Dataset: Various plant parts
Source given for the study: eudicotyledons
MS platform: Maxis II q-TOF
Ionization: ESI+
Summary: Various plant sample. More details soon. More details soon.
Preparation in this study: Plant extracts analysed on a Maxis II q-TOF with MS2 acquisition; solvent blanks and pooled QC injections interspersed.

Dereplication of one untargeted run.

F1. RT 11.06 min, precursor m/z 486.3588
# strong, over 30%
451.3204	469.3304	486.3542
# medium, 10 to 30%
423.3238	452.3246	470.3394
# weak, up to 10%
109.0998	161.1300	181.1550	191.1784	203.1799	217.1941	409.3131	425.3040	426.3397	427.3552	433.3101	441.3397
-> Likely formula C30H44O4 ([M+NH4]+, ion C30H48NO4+).
Fragment ions: 486.3542: precursor | 469.3304: C30H45O4+ (loss of NH3) | 451.3204: C30H43O3+ (loss of H2O + NH3) | 441.3397: C29H45O3+ (loss of CH3NO) | 433.3101: C30H41O2+ (loss of 2 H2O + NH3) | 427.3552: C29H47O2+ (loss of CHNO2) | 426.3397: C28H44NO2+ (loss of C2H4O2) | 425.3040: C28H41O3+ (loss of C2H7NO) | 423.3238: C29H43O2+ (loss of CH5NO2) | 409.3131: C28H41O2+ (loss of C2H7NO2) | 217.1941: C16H25+ | 109.0998: C8H13+

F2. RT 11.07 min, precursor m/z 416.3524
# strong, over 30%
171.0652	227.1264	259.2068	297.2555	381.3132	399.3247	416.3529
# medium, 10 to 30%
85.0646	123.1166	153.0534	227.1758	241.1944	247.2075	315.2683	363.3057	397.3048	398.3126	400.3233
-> Likely formula C27H42O2 ([M+NH4]+, ion C27H46NO2+).
Fragment ions: 416.3529: precursor | 400.3233: C26H42NO2+ (loss of CH4) | 399.3247: C27H43O2+ (loss of NH3) | 381.3132: C27H41O+ (loss of H2O + NH3) | 363.3057: C27H39+ (loss of 2 H2O + NH3) | 315.2683: C22H35O+ | 297.2555: C22H33+ | 259.2068: C18H27O+ | 247.2075: C17H27O+ | 241.1944: C18H25+ | 85.0646: C5H9O+

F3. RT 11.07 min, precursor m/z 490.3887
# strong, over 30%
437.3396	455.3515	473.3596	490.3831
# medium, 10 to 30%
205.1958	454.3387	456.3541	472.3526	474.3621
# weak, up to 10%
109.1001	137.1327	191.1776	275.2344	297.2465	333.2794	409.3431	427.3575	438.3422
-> Likely formula C30H48O4 ([M+NH4]+, ion C30H52NO4+).
Fragment ions: 490.3831: precursor | 473.3596: C30H49O4+ (loss of NH3) | 455.3515: C30H47O3+ (loss of H2O + NH3) | 437.3396: C30H45O2+ (loss of 2 H2O + NH3) | 427.3575: C29H47O2+ (loss of CH5NO2) | 409.3431: C29H45O+ (loss of CH7NO3) | 333.2794: C22H37O2+ | 275.2344: C19H31O+ | 205.1958: C15H25+ | 137.1327: C10H17+ | 109.1001: C8H13+

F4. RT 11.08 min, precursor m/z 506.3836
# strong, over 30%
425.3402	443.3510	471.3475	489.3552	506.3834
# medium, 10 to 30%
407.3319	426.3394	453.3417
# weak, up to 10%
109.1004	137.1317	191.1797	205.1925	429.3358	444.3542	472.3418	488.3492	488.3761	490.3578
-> The ion is C30H52NO5+.
Fragment ions: 506.3834: precursor | 489.3552: C30H49O5+ (loss of NH3) | 488.3761: C30H50NO4+ (loss of H2O) | 472.3418: C29H46NO4+ (loss of CH6O) | 471.3475: C30H47O4+ (loss of H2O + NH3) | 443.3510: C29H47O3+ (loss of CH5NO2) | 429.3358: C28H45O3+ (loss of C2H7NO2) | 426.3394: C28H44NO2+ (loss of C2H8O3) | 425.3402: C29H45O2+ (loss of CH7NO3) | 407.3319: C29H43O+ (loss of CH9NO4) | 205.1925: C15H25+ | 137.1317: C10H17+ | 109.1004: C8H13+

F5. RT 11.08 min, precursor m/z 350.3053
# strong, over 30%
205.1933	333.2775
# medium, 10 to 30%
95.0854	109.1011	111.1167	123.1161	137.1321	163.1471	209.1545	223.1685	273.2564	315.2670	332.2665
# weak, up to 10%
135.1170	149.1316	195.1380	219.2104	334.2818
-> The ion is C22H40NO2+.
Fragment ions: 333.2775: C22H37O2+ (loss of NH3) | 315.2670: C22H35O+ (loss of H2O + NH3) | 273.2564: C20H33+ (loss of C2H7NO2) | 223.1685: C14H23O2+ | 219.2104: C16H27+ | 209.1545: C13H21O2+ | 205.1933: C15H25+ | 195.1380: C12H19O2+ | 137.1321: C10H17+ | 111.1167: C8H15+ | 109.1011: C8H13+ | 95.0854: C7H11+

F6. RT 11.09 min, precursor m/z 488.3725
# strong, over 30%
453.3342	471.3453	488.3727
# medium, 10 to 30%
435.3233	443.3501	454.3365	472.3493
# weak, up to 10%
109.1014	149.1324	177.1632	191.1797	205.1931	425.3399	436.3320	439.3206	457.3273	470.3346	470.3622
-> Likely formula C30H46O4 ([M+NH4]+, ion C30H50NO4+).
Fragment ions: 488.3727: precursor | 471.3453: C30H47O4+ (loss of NH3) | 470.3622: C30H48NO3+ (loss of H2O) | 457.3273: C29H45O4+ (loss of CH5N) | 453.3342: C30H45O3+ (loss of H2O + NH3) | 443.3501: C29H47O3+ (loss of CH3NO) | 439.3206: C29H43O3+ (loss of CH7NO) | 435.3233: C30H43O2+ (loss of 2 H2O + NH3) | 425.3399: C29H45O2+ (loss of CH5NO2) | 205.1931: C15H25+ | 177.1632: C13H21+

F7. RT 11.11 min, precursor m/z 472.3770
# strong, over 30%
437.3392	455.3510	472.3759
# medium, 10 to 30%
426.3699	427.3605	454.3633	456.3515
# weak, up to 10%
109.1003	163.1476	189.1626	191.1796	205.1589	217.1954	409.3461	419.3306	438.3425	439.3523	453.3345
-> The ion is C30H50NO3+.
Fragment ions: 472.3759: precursor | 455.3510: C30H47O3+ (loss of NH3) | 454.3633: C30H48NO2+ (loss of H2O) | 437.3392: C30H45O2+ (loss of H2O + NH3) | 427.3605: C29H47O2+ (loss of CH3NO) | 426.3699: C29H48NO+ (loss of CH2O2) | 419.3306: C30H43O+ (loss of 2 H2O + NH3) | 409.3461: C29H45O+ (loss of CH5NO2) | 217.1954: C16H25+ | 205.1589: C14H21O+ | 109.1003: C8H13+

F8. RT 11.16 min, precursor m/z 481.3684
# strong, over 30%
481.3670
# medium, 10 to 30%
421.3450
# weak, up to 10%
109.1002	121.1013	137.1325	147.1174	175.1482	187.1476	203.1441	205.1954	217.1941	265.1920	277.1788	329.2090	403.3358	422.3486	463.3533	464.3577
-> The ion is C32H49O3+.
Fragment ions: 481.3670: precursor | 463.3533: C32H47O2+ (loss of H2O) | 421.3450: C30H45O+ (loss of C2H4O2) | 403.3358: C30H43+ (loss of C2H6O3) | 329.2090: C21H29O3+ | 277.1788: C17H25O3+ | 265.1920: C20H25+ | 217.1941: C16H25+ | 205.1954: C15H25+ | 203.1441: C14H19O+ | 187.1476: C14H19+ | 175.1482: C13H19+ | 147.1174: C11H15+ | 137.1325: C10H17+ | 109.1002: C8H13+

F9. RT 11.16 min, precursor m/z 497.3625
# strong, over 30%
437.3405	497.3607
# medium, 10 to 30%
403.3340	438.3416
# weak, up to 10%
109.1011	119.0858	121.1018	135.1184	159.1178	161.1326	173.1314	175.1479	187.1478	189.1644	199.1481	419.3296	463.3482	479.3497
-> The ion is C32H49O4+.
Fragment ions: 497.3607: precursor | 479.3497: C32H47O3+ (loss of H2O) | 437.3405: C30H45O2+ (loss of C2H4O2) | 419.3296: C30H43O+ (loss of C2H6O3) | 403.3340: C30H43+ (loss of C2H6O4) | 199.1481: C15H19+ | 187.1478: C14H19+ | 175.1479: C13H19+ | 173.1314: C13H17+ | 159.1178: C12H15+ | 119.0858: C9H11+ | 109.1011: C8H13+

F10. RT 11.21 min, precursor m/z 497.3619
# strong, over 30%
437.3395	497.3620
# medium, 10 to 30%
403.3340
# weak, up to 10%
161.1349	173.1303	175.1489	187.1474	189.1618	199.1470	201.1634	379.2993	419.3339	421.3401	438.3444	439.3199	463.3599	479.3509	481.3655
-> The ion is C32H49O4+.
Fragment ions: 497.3620: precursor | 479.3509: C32H47O3+ (loss of H2O) | 439.3199: C29H43O3+ (loss of C3H6O) | 437.3395: C30H45O2+ (loss of C2H4O2) | 419.3339: C30H43O+ (loss of C2H6O3) | 403.3340: C30H43+ (loss of C2H6O4) | 379.2993: C27H39O+ | 201.1634: C15H21+ | 199.1470: C15H19+ | 187.1474: C14H19+ | 175.1489: C13H19+ | 173.1303: C13H17+

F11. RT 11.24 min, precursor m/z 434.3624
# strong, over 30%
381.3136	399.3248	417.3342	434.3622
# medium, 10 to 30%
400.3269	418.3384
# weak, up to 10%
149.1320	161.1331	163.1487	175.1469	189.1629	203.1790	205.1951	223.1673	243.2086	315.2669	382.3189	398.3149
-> The ion is C27H48NO3+.
Fragment ions: 434.3622: precursor | 417.3342: C27H45O3+ (loss of NH3) | 399.3248: C27H43O2+ (loss of H2O + NH3) | 381.3136: C27H41O+ (loss of 2 H2O + NH3) | 315.2669: C22H35O+ | 223.1673: C14H23O2+ | 205.1951: C15H25+ | 175.1469: C13H19+

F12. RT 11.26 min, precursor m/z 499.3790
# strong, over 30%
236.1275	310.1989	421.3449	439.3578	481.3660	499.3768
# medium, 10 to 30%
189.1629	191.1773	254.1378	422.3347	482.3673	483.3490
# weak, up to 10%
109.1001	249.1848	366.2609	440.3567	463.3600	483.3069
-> The ion is C32H51O4+. Class: Prenol lipids.
Fragment ions: 499.3768: precursor | 483.3490: C31H47O4+ (loss of CH4) | 481.3660: C32H49O3+ (loss of H2O) | 463.3600: C32H47O2+ (loss of 2 H2O) | 439.3578: C30H47O2+ (loss of C2H4O2) | 421.3449: C30H45O+ (loss of C2H6O3) | 249.1848: C16H25O2+ | 109.1001: C8H13+

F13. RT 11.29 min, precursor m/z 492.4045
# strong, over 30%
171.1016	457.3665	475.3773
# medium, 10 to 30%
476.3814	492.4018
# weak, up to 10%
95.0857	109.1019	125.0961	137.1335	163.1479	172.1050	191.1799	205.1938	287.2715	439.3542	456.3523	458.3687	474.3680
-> The ion is C30H54NO4+.
Fragment ions: 492.4018: precursor | 475.3773: C30H51O4+ (loss of NH3) | 457.3665: C30H49O3+ (loss of H2O + NH3) | 439.3542: C30H47O2+ (loss of 2 H2O + NH3) | 287.2715: C21H35+ | 205.1938: C15H25+ | 171.1016: C9H15O3+

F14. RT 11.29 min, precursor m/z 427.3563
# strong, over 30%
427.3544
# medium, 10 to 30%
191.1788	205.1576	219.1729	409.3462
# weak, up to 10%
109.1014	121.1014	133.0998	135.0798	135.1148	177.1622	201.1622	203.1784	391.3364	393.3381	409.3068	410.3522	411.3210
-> Likely formula C29H46O2 ([M+H]+, ion C29H47O2+). Class: Prenol lipids.
Fragment ions: 427.3544: precursor | 411.3210: C28H43O2+ (loss of CH4) | 409.3462: C29H45O+ (loss of H2O) | 391.3364: C29H43+ (loss of 2 H2O) | 219.1729: C15H23O+ | 205.1576: C14H21O+ | 201.1622: C15H21+ | 177.1622: C13H21+ | 135.0798: C9H11O+ | 133.0998: C10H13+ | 109.1014: C8H13+

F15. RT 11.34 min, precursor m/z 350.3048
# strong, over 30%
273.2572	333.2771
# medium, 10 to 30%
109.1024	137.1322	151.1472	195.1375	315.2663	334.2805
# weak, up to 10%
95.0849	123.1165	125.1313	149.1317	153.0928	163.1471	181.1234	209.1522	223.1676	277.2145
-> Tentative composition C22H40NO2+.
Fragment ions: 333.2771: C22H37O2+ (loss of NH3) | 315.2663: C22H35O+ (loss of H2O + NH3) | 277.2145: C18H29O2+ (loss of C4H11N) | 273.2572: C20H33+ (loss of C2H7NO2) | 223.1676: C14H23O2+ | 209.1522: C13H21O2+ | 195.1375: C12H19O2+ | 181.1234: C11H17O2+ | 151.1472: C11H19+ | 137.1322: C10H17+ | 125.1313: C9H17+ | 109.1024: C8H13+ | 95.0849: C7H11+

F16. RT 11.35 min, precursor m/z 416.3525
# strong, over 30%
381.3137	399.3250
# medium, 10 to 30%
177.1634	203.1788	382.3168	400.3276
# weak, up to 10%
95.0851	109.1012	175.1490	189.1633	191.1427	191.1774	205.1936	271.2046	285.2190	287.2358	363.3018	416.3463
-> Likely formula C27H42O2 ([M+NH4]+, ion C27H46NO2+).
Fragment ions: 399.3250: C27H43O2+ (loss of NH3) | 381.3137: C27H41O+ (loss of H2O + NH3) | 363.3018: C27H39+ (loss of 2 H2O + NH3) | 285.2190: C20H29O+ | 271.2046: C19H27O+ | 205.1936: C15H25+ | 191.1427: C13H19O+ | 177.1634: C13H21+ | 109.1012: C8H13+

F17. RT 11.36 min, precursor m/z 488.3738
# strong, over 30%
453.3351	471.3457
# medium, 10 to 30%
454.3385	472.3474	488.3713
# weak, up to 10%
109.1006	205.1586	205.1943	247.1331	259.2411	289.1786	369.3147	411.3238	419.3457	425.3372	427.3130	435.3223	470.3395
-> Likely formula C30H46O4 ([M+NH4]+, ion C30H50NO4+).
Fragment ions: 488.3713: precursor | 471.3457: C30H47O4+ (loss of NH3) | 453.3351: C30H45O3+ (loss of H2O + NH3) | 435.3223: C30H43O2+ (loss of 2 H2O + NH3) | 425.3372: C29H45O2+ (loss of CH5NO2) | 411.3238: C28H43O2+ (loss of C2H7NO2) | 369.3147: C26H41O+ | 289.1786: C18H25O3+ | 259.2411: C19H31+ | 247.1331: C15H19O3+ | 205.1943: C15H25+ | 205.1586: C14H21O+ | 109.1006: C8H13+

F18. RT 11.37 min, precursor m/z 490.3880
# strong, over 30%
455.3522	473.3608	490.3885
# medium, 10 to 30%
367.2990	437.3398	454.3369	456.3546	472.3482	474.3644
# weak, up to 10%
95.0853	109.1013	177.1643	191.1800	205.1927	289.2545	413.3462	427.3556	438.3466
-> Likely formula C30H48O4 ([M+NH4]+, ion C30H52NO4+).
Fragment ions: 490.3885: precursor | 473.3608: C30H49O4+ (loss of NH3) | 455.3522: C30H47O3+ (loss of H2O + NH3) | 437.3398: C30H45O2+ (loss of 2 H2O + NH3) | 205.1927: C15H25+ | 95.0853: C7H11+

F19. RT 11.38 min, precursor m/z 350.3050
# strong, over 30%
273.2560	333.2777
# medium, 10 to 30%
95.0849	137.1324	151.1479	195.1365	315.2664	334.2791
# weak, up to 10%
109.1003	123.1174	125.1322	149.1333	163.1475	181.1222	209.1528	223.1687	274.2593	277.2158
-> The ion is C22H40NO2+.
Fragment ions: 333.2777: C22H37O2+ (loss of NH3) | 315.2664: C22H35O+ (loss of H2O + NH3) | 277.2158: C18H29O2+ (loss of C4H11N) | 273.2560: C20H33+ (loss of C2H7NO2) | 223.1687: C14H23O2+ | 209.1528: C13H21O2+ | 195.1365: C12H19O2+ | 181.1222: C11H17O2+ | 151.1479: C11H19+ | 137.1324: C10H17+ | 125.1322: C9H17+ | 109.1003: C8H13+ | 95.0849: C7H11+

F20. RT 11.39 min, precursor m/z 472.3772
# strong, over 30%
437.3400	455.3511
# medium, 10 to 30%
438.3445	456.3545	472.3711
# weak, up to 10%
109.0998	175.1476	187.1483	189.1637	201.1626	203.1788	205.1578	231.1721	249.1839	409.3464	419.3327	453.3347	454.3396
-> Likely formula C30H46O3 ([M+NH4]+, ion C30H50NO3+).
Fragment ions: 455.3511: C30H47O3+ (loss of NH3) | 437.3400: C30H45O2+ (loss of H2O + NH3) | 419.3327: C30H43O+ (loss of 2 H2O + NH3) | 409.3464: C29H45O+ (loss of CH5NO2) | 249.1839: C16H25O2+ | 231.1721: C16H23O+ | 205.1578: C14H21O+ | 187.1483: C14H19+
